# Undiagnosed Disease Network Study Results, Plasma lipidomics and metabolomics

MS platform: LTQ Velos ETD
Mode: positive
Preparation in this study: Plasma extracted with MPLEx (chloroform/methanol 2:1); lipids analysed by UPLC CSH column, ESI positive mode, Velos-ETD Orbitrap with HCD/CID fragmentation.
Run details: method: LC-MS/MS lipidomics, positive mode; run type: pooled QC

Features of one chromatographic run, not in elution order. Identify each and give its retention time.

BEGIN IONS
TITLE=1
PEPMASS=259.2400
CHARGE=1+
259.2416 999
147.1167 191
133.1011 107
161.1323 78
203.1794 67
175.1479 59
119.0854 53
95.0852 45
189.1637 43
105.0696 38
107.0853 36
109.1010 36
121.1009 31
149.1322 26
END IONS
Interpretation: Ion formula C19H31+; adduct and structure open. Confidence 0.95. RT 28.3 min.
Peak formulas, by exact mass: 95.0852 C7H11+ | 105.0696 C8H9+ | 107.0853 C8H11+ | 109.1010 C8H13+ | 119.0854 C9H11+ | 121.1009 C9H13+ | 133.1011 C10H13+ | 147.1167 C11H15+ | 149.1322 C11H17+ | 161.1323 C12H17+ (C7H14 lost) | 175.1479 C13H19+ (C6H12 lost) | 189.1637 C14H21+ (C5H10 lost) | 203.1794 C15H23+ (C4H8 lost) | 259.2416 C19H31+ (precursor)

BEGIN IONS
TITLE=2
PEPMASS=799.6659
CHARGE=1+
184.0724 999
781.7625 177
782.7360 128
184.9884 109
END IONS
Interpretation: Fragments are those of a sphingomyelin. Mass fits SM 41:2;O2, C46H91N2O6P, as [M+H]+. RT 22.3 min.
Peak formulas, by exact mass: 184.0724 C5H15NO4P+

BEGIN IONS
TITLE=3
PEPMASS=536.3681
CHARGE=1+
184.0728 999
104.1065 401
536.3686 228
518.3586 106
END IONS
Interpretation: [M+H]+ of LPC 19:1, C27H54NO7P (rule-based lipid annotation). The chain is known only by its carbons and double bonds. RT 8.4 min.
Peak formulas, by exact mass: 104.1065 C5H14NO+ | 184.0728 C5H15NO4P+ | 518.3586 C27H53NO6P+ (H2O lost) | 536.3686 C27H55NO7P+ (precursor)

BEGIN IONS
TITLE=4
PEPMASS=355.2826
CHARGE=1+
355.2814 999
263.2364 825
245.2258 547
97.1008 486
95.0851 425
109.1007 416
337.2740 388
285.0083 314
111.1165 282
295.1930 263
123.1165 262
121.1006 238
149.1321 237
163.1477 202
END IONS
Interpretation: C21H38O4, [M+H]+: MG 18:2 or an isomer (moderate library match). Class: monoacylglycerol. RT 8.5 min.
Peak formulas, by exact mass: 95.0851 C7H11+ | 97.1008 C7H13+ | 109.1007 C8H13+ | 111.1165 C8H15+ | 121.1006 C9H13+ | 123.1165 C9H15+ | 149.1321 C11H17+ | 163.1477 C12H19+ | 245.2258 C18H29+ | 263.2364 C18H31O+ (C3H8O3 lost) | 355.2814 C21H39O4+ (precursor)

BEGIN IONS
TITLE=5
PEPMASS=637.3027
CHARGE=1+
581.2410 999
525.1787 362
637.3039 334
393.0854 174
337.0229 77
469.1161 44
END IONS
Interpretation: Ion C29H49O15+; neutral C29H48O15, RDBE 6; structure open. RT 8.3 min.
Peak formulas, by exact mass: 337.0229 C7H13O15+ | 393.0854 C11H21O15+ | 469.1161 C17H25O15+ | 525.1787 C21H33O15+ | 581.2410 C25H41O15+ (C4H8 lost) | 637.3039 C29H49O15+ (precursor)
